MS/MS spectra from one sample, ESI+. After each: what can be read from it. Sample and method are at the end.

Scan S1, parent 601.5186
strong (>30%): 95.0854 [C7H11+] 601.5200 [C39H69O4+ (precursor)]
medium (5-30%): 93.0698 [C7H9+] 97.1011 [C7H13+] 107.0856 [C8H11+] 109.1013 [C8H13+] 121.1013 [C9H13+] 123.1171 [C9H15+] 133.1015 [C10H13+] 135.1171 [C10H15+] 149.1327 [C11H17+] 163.1485 [C12H19+] 239.2373 [C16H31O+] 339.2899 [C21H39O3+]
Identity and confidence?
Ion C39H69O4+, likely [M+H-H2O]+ of C39H70O5; structure open. Class: Glycerolipids. It comes off at 972 s.

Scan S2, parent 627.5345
strong (>30%): 95.0854 [C7H11+] 121.1013 [C9H13+] 135.1171 [C10H15+] 339.2903 [C21H39O3+] 627.5361 [C41H71O4+ (precursor)]
medium (5-30%): 93.0698 [C7H9+] 97.1011 [C7H13+] 107.0856 [C8H11+] 109.1013 [C8H13+] 123.1171 [C9H15+] 131.0859 [C10H11+] 149.1328 [C11H17+] 205.1954 [C15H25+] 265.2534 [C18H33O+]
What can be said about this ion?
Ion C41H71O4+, likely [M+H-H2O]+ of C41H72O5; structure open. It comes off at 1024 s.

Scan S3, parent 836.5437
strong (>30%): 651.5358 [C43H71O4+]
medium (5-30%): 91.0541 [C7H7+] 93.0697 [C7H9+] 95.0854 [C7H11+] 105.0699 [C8H9+] 109.1012 [C8H13+] 117.0700 [C9H9+] 119.0856 [C9H11+] 131.0857 [C10H11+] 133.1013 [C10H13+] 145.1013 [C11H13+] 184.0736 341.3054 [C21H41O3+] 385.2736 [C25H37O3+]
What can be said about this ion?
[M+H]+ of PS 40:6, C46H78NO10P (rule-based lipid annotation). It comes off at 1040 s.

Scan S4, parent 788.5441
strong (>30%): 603.5360 [C39H71O4+]
medium (5-30%): 95.0854 [C7H11+] 109.1013 [C8H13+] 121.1013 [C9H13+] 135.1171 [C10H15+] 184.0735 265.2531 [C18H33O+] 339.2901 [C21H39O3+] 352.2849 [C21H38NO3+] 647.5051
weak (<5%): 97.1011 [C7H13+] 123.1172 149.1327 247.2426
Identity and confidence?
Fragments are those of a phosphatidylserine. Mass fits PS 36:2, C42H78NO10P, as [M+H]+. It comes off at 1070 s.

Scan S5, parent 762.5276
strong (>30%): 577.5200 [C37H69O4+]
medium (5-30%): 95.0853 [C7H11+] 109.1013 [C8H13+] 184.0735 341.3053 [C21H41O3+]
weak (<5%): 97.1010 121.1013 123.1169 135.1171 [C10H15+] 219.2108 237.2211 239.2376 265.2530 324.2530
Best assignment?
Level 3: PS 34:1 | C40H76NO10P | [M+H]+. It comes off at 1081 s.

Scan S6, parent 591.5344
strong (>30%): 95.0854 [C7H11+] 591.5356 [C38H71O4+ (precursor)]
medium (5-30%): 97.1011 [C7H13+] 109.1013 [C8H13+] 111.1169 [C8H15+] 121.1013 [C9H13+] 123.1170 [C9H15+] 135.1171 [C10H15+] 137.1327 [C10H17+] 149.1326 [C11H17+] 151.1485 [C11H19+] 247.2424 [C18H31+] 253.2532 [C17H33O+] 265.2531 [C18H33O+]
What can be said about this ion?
Ion formula C38H71O4+; adduct and structure open. It comes off at 1087 s.

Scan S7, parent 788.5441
strong (>30%): 603.5361 [C39H71O4+]
medium (5-30%): 95.0855 [C7H11+] 97.1012 [C7H13+] 109.1013 [C8H13+] 121.1013 [C9H13+] 123.1170 [C9H15+] 135.1170 [C10H15+] 184.0735 [C5H15NO4P+] 265.2530 [C18H33O+] 339.2904 [C21H39O3+] 341.3059 [C21H41O3+] 647.4985
weak (<5%): 263.2372 [C18H31O+] 337.2743 [C21H37O3+]
Identity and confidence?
Ion C42H79NO10P+, likely [M+H]+ of C42H78NO10P; structure open. Class: Glycerophospholipids. It comes off at 1113 s.

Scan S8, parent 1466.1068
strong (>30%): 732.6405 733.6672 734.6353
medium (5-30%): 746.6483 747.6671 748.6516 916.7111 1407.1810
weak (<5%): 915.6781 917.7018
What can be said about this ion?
Not annotated. It comes off at 1136 s.

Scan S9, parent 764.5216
strong (>30%): 623.5040 [C41H67O4+]
medium (5-30%): 91.0541 [C7H7+] 93.0698 [C7H9+] 95.0854 [C7H11+] 105.0698 [C8H9+] 109.1012 [C8H13+] 117.0699 [C9H9+] 119.0857 [C9H11+] 131.0858 [C10H11+] 145.1015 [C11H13+] 184.0736 [C5H15NO4P+] 239.2373 [C16H31O+] 313.2740 [C19H37O3+] 354.2798 [C24H36NO+]
What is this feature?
Ion formula C43H75NO8P+; adduct and structure open. It comes off at 1151 s.

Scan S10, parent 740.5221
strong (>30%): 184.0736 [C5H15NO4P+] 313.2742 [C19H37O3+] 599.5049 [C39H67O4+]
medium (5-30%): 91.0542 [C7H7+] 95.0854 [C7H11+] 105.0699 [C8H9+] 109.1013 [C8H13+] 119.0857 [C9H11+] 123.1171 [C9H15+] 133.1015 [C10H13+] 203.1799 [C15H23+] 239.2375 [C16H31O+] 330.2793 [C22H36NO+] 367.2860 [C22H39O4+]
What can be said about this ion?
Ion formula C41H75NO8P+; adduct and structure open. It comes off at 1184 s.

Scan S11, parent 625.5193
strong (>30%): 95.0855 [C7H11+] 121.1013 [C9H13+] 339.2902 [C21H39O3+] 625.5190 [C41H69O4+ (precursor)]
medium (5-30%): 91.0542 [C7H7+] 93.0698 [C7H9+] 97.1010 [C7H13+] 105.0699 [C8H9+] 109.1013 [C8H13+] 119.0857 [C9H11+] 133.1014 [C10H13+] 135.1172 [C10H15+] 203.1799 [C15H23+] 265.2531 [C18H33O+]
Which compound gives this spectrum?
Ion formula C41H69O4+; adduct and structure open. It comes off at 1191 s.

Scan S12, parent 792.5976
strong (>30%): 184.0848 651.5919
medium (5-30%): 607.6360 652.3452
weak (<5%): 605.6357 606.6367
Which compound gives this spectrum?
No confident match or formula. It comes off at 1193 s.

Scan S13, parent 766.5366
strong (>30%): 184.0735 [C5H15NO4P+] 339.2900 [C21H39O3+] 625.5201 [C41H69O4+]
medium (5-30%): 91.0541 [C7H7+] 93.0698 [C7H9+] 95.0854 [C7H11+] 109.1012 [C8H13+] 119.0856 [C9H11+] 121.1012 [C9H13+] 133.1014 [C10H13+] 135.1170 [C10H15+] 203.1795 [C15H23+] 265.2528 [C18H33O+] 330.2791 [C22H36NO+]
What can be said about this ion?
Ion formula C43H77NO8P+; adduct and structure open. It comes off at 1199 s.

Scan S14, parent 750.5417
strong (>30%): 361.2747 [C23H37O3+] 387.2904 [C25H39O3+]
medium (5-30%): 93.0698 [C7H9+] 95.0854 [C7H11+] 105.0699 [C8H9+] 119.0857 [C9H11+] 121.1013 [C9H13+] 131.0858 [C10H11+] 133.1015 [C10H13+] 203.1799 [C15H23+] 266.2848 [C18H36N+] 292.3003 [C20H38N+] 364.2620 [C18H39NO4P+] 390.2777 [C20H41NO4P+]
Best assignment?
Ion formula C43H77NO7P+; adduct and structure open. It comes off at 1241 s.

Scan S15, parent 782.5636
strong (>30%): 146.9820 [C2H5NaO4P+] 184.0736 577.5202 [C37H69O4+] 599.5022
medium (5-30%): 467.2537 [C23H41NaO6P+] 723.4945 [C39H73NaO8P+] 782.5685 [C42H82NNaO8P+ (precursor)]
weak (<5%): 265.2533 441.2377
Annotation?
Lipid PC 34:1 (C42H82NO8P, [M+Na]+); chains and positions are not fixed. It comes off at 1261 s.

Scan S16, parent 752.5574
strong (>30%): 611.5401 [C41H71O3+]
medium (5-30%): 93.0697 [C7H9+] 95.0853 [C7H11+] 97.1010 [C7H13+] 109.1011 [C8H13+] 111.1169 [C8H15+] 119.0855 [C9H11+] 121.1014 [C9H13+] 135.1174 [C10H15+] 146.9821 330.2795 [C22H36NO+] 356.2955 [C24H38NO+] 397.2715 [C19H42O6P+]
weak (<5%): 99.1167 [C7H15+]
Annotation?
Lipid PE O-38:5 (C43H78NO7P, [M+H]+); chains and positions are not fixed. It comes off at 1262 s.

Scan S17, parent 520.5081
strong (>30%): 264.2692 [C18H34N+]
medium (5-30%): 252.2692 [C17H34N+] 282.2798 [C18H36NO+]
weak (<5%): 256.2642
Best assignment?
Head-group and chain ions give ceramide: Cer 18:1;O2/16:0, C34H67NO3, [M+H-H2O]+. It comes off at 1271 s.

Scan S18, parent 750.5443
strong (>30%): 184.0737 [C5H15NO4P+] 387.2904 [C25H39O3+]
medium (5-30%): 93.0698 [C7H9+] 119.0857 [C9H11+] 185.0774 186.0781 266.2850 [C18H36N+] 359.2591 [C23H35O3+] 364.2620 [C18H39NO4P+]
weak (<5%): 91.0541 [C7H7+] 95.0854 [C7H11+] 121.1016 [C9H13+] 131.0856 [C10H11+] 392.2938
Best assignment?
Ion formula C43H77NO7P+; adduct and structure open. It comes off at 1280 s.

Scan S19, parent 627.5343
strong (>30%): 95.0855 [C7H11+] 119.0857 [C9H11+] 341.3057 [C21H41O3+]
medium (5-30%): 91.0541 [C7H7+] 93.0698 [C7H9+] 97.1011 [C7H13+] 105.0699 [C8H9+] 109.1013 [C8H13+] 123.1171 [C9H15+] 131.0857 [C10H11+] 133.1014 [C10H13+] 147.1172 [C11H15+] 203.1798 [C15H23+] 627.5355 [C41H71O4+ (precursor)]
Best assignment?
Ion C41H71O4+, likely [M+H-H2O]+ of C41H72O5; structure open. Class: Glycerolipids. It comes off at 1290 s.

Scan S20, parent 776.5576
strong (>30%): 184.0737 [C5H15NO4P+] 385.2745 [C25H37O3+]
medium (5-30%): 91.0541 [C7H7+] 93.0698 [C7H9+] 105.0699 [C8H9+] 119.0857 [C9H11+] 131.0858 [C10H11+] 133.1015 [C10H13+] 185.0773 294.3162 [C20H40N+] 392.2934 [C20H43NO4P+]
weak (<5%): 95.0854 [C7H11+] 107.0856 [C8H11+] 145.1014 [C11H13+]
What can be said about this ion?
Ion formula C45H79NO7P+; adduct and structure open. It comes off at 1313 s.

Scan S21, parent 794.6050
strong (>30%): 184.0741 [C5H15NO4P+]
medium (5-30%): 526.4022 [C30H57NO4P+] 653.6641 734.6000 735.7262
weak (<5%): 508.4590
Identity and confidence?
[M+H]+ of PC O-38:5, C46H84NO7P (rule-based lipid annotation). Sum composition; the individual chains are not resolved. It comes off at 1314 s.

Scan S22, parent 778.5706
strong (>30%): 389.3056 [C25H41O3+]
medium (5-30%): 91.0542 [C7H7+] 93.0698 [C7H9+] 95.0854 [C7H11+] 105.0697 [C8H9+] 107.0856 [C8H11+] 119.0857 [C9H11+] 121.1013 [C9H13+] 135.1169 [C10H15+] 292.3001 [C20H38N+] 385.2738 [C25H37O3+] 386.2782 387.2811 390.2777 [C20H41NO4P+]
Identity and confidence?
Ion formula C45H81NO7P+; adduct and structure open. Class: Glycerophospholipids. It comes off at 1316 s.

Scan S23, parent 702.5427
strong (>30%): 313.2743 [C19H37O3+] 339.2903 [C21H39O3+]
medium (5-30%): 266.2848 [C18H36N+] 364.2621 [C18H39NO4P+] 390.2779 [C20H41NO4P+]
weak (<5%): 95.0855 [C7H11+] 97.1011 109.1013 121.1013 135.1172 257.2481 265.2532 292.3004
Which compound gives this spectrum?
Ion formula C39H77NO7P+; adduct and structure open. Class: Glycerophospholipids. It comes off at 1324 s.

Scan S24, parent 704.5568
strong (>30%): 340.2937 341.2961 563.5406 [C37H71O3+]
medium (5-30%): 95.0855 [C7H11+] 97.1010 [C7H13+] 111.1169 [C8H15+] 121.1013 [C9H13+] 265.2526 [C18H33O+] 308.2954 [C20H38NO+] 312.2623 339.2900 [C21H39O3+] 365.2651
weak (<5%): 267.2900 311.2588 [C19H35O3+]
Identity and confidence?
Ion C39H79NO7P+, likely [M+H]+ of C39H78NO7P; structure open. It comes off at 1338 s.

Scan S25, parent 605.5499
strong (>30%): 95.0854 [C7H11+] 605.5507 [C39H73O4+ (precursor)]
medium (5-30%): 97.1010 [C7H13+] 109.1012 [C8H13+] 111.1168 [C8H15+] 121.1012 [C9H13+] 123.1170 [C9H15+] 135.1170 [C10H15+] 137.1327 [C10H17+] 149.1326 [C11H17+] 247.2424 [C18H31+] 265.2530 [C18H33O+] 267.2687 [C18H35O+]
weak (<5%): 151.1483 [C11H19+]
Identity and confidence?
Ion C39H73O4+, likely [M+H-H2O]+ of C39H74O5; structure open. Class: Glycerolipids. It comes off at 1358 s.

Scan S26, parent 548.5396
strong (>30%): 264.2692 [C18H34N+]
medium (5-30%): 252.2693 [C17H34N+] 282.2798 [C18H36NO+]
weak (<5%): 284.2954
What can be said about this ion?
[M+H-H2O]+ of Cer 18:1;O2/18:0, C36H71NO3 (rule-based lipid annotation). Double-bond positions are not determined. It comes off at 1362 s.

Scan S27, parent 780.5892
strong (>30%): 389.3058 [C25H41O3+]
medium (5-30%): 95.0854 [C7H11+] 121.1013 [C9H13+] 294.3162 [C20H40N+] 392.2932 [C20H43NO4P+]
weak (<5%): 91.0542 93.0698 [C7H9+] 105.0699 107.0856 [C8H11+] 109.1013 119.0857 133.1014 135.1172 147.1172
What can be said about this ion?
Ion formula C45H83NO7P+; adduct and structure open. It comes off at 1388 s.

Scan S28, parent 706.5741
strong (>30%): 565.5560 [C37H73O3+]
medium (5-30%): 184.0735 [C5H15NO4P+] 282.2788 [C18H36NO+] 297.2797 [C19H37O2+] 313.2740 [C19H37O3+] 314.2781 315.2808
weak (<5%): 95.0853 97.1012 99.1171 239.2366 [C16H31O+] 257.2452
What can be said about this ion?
Ion formula C39H81NO7P+; adduct and structure open. Class: Glycerophospholipids. It comes off at 1404 s.

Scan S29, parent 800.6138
strong (>30%): 184.0737 [C5H15NO4P+] 659.5992 [C43H79O4+]
medium (5-30%): 95.0855 [C7H11+] 97.1011 [C7H13+] 109.1014 [C8H13+] 121.1013 [C9H13+] 135.1172 [C10H15+] 265.2532 [C18H33O+] 321.3162 [C22H41O+]
weak (<5%): 111.1169 123.1171 [C9H15+] 149.1329 308.2958 [C20H38NO+] 339.2904
Which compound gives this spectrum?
Ion formula C45H87NO8P+; adduct and structure open. It comes off at 1422 s.

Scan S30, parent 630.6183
strong (>30%): 264.2692 [C18H34N+]
medium (5-30%): 252.2691 [C17H34N+] 282.2796 [C18H36NO+]
weak (<5%): 612.6086 [C42H78NO+] 630.6220 [C42H80NO2+ (precursor)]
Which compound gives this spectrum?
ceramide; Cer 18:1;O2/24:1; C42H81NO3; [M+H-H2O]+. It comes off at 1428 s.

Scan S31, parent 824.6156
strong (>30%): 397.3683 [C25H49O3+] 683.5980 [C45H79O4+]
medium (5-30%): 91.0541 [C7H7+] 95.0854 [C7H11+] 97.1011 [C7H13+] 105.0698 [C8H9+] 109.1013 [C8H13+] 119.0857 [C9H11+] 133.1014 [C10H13+] 184.0736 [C5H15NO4P+] 203.1799 [C15H23+] 330.2798 [C22H36NO+] 451.3790 [C28H51O4+] 824.6099 [C47H87NO8P+ (precursor)]
Best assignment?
Ion formula C47H87NO8P+; adduct and structure open. It comes off at 1429 s.

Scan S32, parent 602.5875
strong (>30%): 236.2380 [C16H30N+] 264.2693 [C18H34N+]
medium (5-30%): 252.2692 [C17H34N+] 282.2798 [C18H36NO+]
weak (<5%): 224.2379 254.2485 [C16H32NO+]
What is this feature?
ceramide; Cer 40:2;O2; C40H77NO3; [M+H-H2O]+. It comes off at 1429 s.

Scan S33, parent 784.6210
strong (>30%): 395.3526 [C25H47O3+]
medium (5-30%): 184.0736 [C5H15NO4P+] 292.3003 [C20H38N+] 339.2901 [C21H39O3+] 367.3212 [C23H43O3+] 390.2778 [C20H41NO4P+]
weak (<5%): 95.0854 [C7H11+] 97.1011 109.1013 135.1171 321.3159 [C22H41O+] 393.3375 418.3092 446.3402
Identity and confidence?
Ion C45H87NO7P+, likely [M+H]+ of C45H86NO7P; structure open. It comes off at 1451 s.

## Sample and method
Species: Homo sapiens
Mass spectrometer: LTQ Orbitrap Velos
Method: positive ion mode lipidomics, LC-MS/MS
Strain: HEK293T cell line
Genotype: ZIKV NS4B expression
Material: cultured cells (lipid extract)
Data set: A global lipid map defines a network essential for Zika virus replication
